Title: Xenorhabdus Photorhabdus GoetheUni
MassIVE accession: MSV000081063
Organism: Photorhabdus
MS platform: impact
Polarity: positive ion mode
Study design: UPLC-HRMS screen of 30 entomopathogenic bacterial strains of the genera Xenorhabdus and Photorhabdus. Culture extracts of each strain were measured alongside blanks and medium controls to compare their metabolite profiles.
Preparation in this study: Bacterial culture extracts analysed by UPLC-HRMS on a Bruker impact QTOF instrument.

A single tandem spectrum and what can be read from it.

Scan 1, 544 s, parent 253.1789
253.179	100	C15H25O3+ precursor
211.133	5	C12H19O3+ loss of C3H6
210.125	2
197.117	11	C11H17O3+ loss of C4H8
183.101	11	C10H15O3+ loss of C5H10
181.086	3	C10H13O3+ loss of C5H12
169.086	2	C9H13O3+ loss of C6H12
167.070	16	C9H11O3+ loss of C6H14
155.069	3	C8H11O3+ loss of C7H14
139.038	5	C7H7O3+
125.022	2	C6H5O3+
113.058	8	C6H9O2+
111.043	6	C6H7O2+
95.047	6	C6H7O+
-> Composition C15H25O3+; not identified further. Likely class: Pyrans.
